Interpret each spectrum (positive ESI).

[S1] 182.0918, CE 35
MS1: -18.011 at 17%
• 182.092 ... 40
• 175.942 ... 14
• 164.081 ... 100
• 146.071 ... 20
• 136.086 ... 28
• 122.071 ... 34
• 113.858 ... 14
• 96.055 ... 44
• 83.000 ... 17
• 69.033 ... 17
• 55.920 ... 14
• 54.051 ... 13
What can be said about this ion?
Ion formula C8H12N3O2+; adduct and structure open. Estimated probability 1.00. It comes off at 138 s.
Peak assignments: 69.033 C4H5O+ | 83.000 C3HNO2+• | 96.055 C4H6N3+ | 122.071 C6H8N3+ | 136.086 C7H10N3+ | 146.071 C8H8N3+ | 164.081 C8H10N3O+ | 182.092 C8H12N3O2+ precursor

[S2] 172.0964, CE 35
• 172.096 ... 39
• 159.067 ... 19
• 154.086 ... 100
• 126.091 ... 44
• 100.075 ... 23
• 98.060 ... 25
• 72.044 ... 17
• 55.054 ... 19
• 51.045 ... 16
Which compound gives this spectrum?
Likely formula C8H13NO3 ([M+H]+, ion C8H14NO3+). Estimated probability 0.93. It comes off at 138 s.
Ranked candidates for C8H13NO3 [M+H]+: 4-oxo-4-pyrrolidin-1-ylbutanoic acid, O=C(O)CCC(=O)N1CCCC1 0.16 | 4-(2-oxopyrrolidin-1-yl)butanoic acid, O=C(O)CCCN1CCCC1=O 0.04 | not listed 0.80
Peak assignments: 55.054 C4H7+ | 72.044 C3H6NO+ | 98.060 C5H8NO+ | 100.075 C5H10NO+ | 126.091 C7H12NO+ | 154.086 C8H12NO2+ | 172.096 C8H14NO3+ precursor

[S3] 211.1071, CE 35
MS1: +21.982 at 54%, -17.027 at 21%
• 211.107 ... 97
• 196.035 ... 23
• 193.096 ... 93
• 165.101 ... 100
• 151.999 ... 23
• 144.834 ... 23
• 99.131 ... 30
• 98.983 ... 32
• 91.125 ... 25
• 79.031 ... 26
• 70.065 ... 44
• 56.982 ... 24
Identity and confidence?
Ion formula C10H15N2O3+; adduct and structure open. Estimated probability 0.91. It comes off at 144 s.
Ranked candidates for C10H14N2O3 [M+H]+: Cyclic-Pro-hyp, O=C1C2CC(O)CN2C(=O)C2CCCN12 0.12 | Pelopurin A, O=C1C2CCCN2C(=O)C2(O)CCCN12 0.11 | CCC(C(=O)O)c1cnc(C)c(OC)n1 (in silico) 0.05 | not listed 0.72
Peak assignments: 70.065 C4H8N+ | 165.101 C9H13N2O+ | 193.096 C10H13N2O2+ | 211.107 C10H15N2O3+ precursor

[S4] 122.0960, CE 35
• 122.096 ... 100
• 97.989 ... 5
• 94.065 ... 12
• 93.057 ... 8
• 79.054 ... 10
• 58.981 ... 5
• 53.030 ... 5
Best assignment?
Likely formula C8H11N ([M+H]+, ion C8H12N+). Estimated probability 0.99. It comes off at 145 s.
Ranked candidates for C8H11N [M+H]+: N-ethylaniline, CCNc1ccccc1 0.43 | 2-Ethylaniline, CCc1ccccc1N 0.07 | 5-Ethyl-2-methylpyridine, CCc1ccc(C)nc1 0.03 | not listed 0.47
Peak assignments: 79.054 C6H7+ | 93.057 C6H7N+• | 94.065 C6H8N+ | 122.096 C8H12N+ precursor

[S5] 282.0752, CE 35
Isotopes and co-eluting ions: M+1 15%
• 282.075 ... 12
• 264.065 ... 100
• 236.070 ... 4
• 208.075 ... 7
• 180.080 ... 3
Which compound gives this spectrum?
Likely formula C16H11NO4 ([M+H]+, ion C16H12NO4+). Estimated probability 0.96. It comes off at 145 s.
Peak assignments: 208.075 C14H10NO+ | 264.065 C16H10NO3+ | 282.075 C16H12NO4+ precursor

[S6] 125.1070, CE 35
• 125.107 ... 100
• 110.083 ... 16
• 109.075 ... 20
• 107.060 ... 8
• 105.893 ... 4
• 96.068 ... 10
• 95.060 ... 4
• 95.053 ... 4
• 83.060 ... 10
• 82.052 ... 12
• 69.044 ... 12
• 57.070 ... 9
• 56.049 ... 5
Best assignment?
Ion formula C7H13N2+; adduct and structure open. Estimated probability 1.00. It comes off at 145 s.
Peak assignments: 56.049 C3H6N+ | 57.070 C4H9+ | 69.044 C3H5N2+ | 83.060 C4H7N2+ | 95.060 C5H7N2+ | 109.075 C6H9N2+ | 125.107 C7H13N2+ precursor

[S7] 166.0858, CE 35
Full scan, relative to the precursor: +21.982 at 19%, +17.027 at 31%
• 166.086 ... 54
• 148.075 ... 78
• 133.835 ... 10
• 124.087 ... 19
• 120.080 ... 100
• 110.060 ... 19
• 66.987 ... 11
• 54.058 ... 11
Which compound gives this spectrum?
Likely formula C9H11NO2 ([M+H]+, ion C9H12NO2+). Estimated probability 0.96. It comes off at 148 s.
Ranked candidates for C9H11NO2 [M+H]+: Atrolactamide, CC(O)(C(N)=O)c1ccccc1 0.14 | not listed 0.86
Peak assignments: 110.060 C6H8NO+ | 120.080 C8H10N+ | 148.075 C9H10NO+ | 166.086 C9H12NO2+ precursor

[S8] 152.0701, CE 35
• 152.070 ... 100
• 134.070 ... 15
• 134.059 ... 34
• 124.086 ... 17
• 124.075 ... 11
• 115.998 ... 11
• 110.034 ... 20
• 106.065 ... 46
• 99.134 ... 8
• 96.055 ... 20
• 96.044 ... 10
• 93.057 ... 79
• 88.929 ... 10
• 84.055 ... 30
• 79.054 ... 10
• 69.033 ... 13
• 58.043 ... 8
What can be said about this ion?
Likely formula C8H9NO2 ([M+H]+, ion C8H10NO2+). Estimated probability 0.97. It comes off at 149 s.
Ranked candidates for C8H9NO2 [M+H]+: 3-(3-pyridinyl)propanoic acid, O=C(O)CCc1cccnc1 0.21 | not listed 0.79
Peak assignments: 69.033 C4H5O+ | 79.054 C6H7+ | 93.057 C6H7N+• | 96.044 C5H6NO+ | 106.065 C7H8N+ | 124.075 C7H10NO+ | 134.059 C8H8NO+ | 152.070 C8H10NO2+ precursor

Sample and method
Source: Homo sapiens
Instrument: Obitrap ID-X Tribrid
Clinical group: deceased body donor
Material: tibial bone
Time: 219 days post-mortem
Method: HILIC, positive ESI, metabolomics
Decomposition stage: Skeletonised
Dataset: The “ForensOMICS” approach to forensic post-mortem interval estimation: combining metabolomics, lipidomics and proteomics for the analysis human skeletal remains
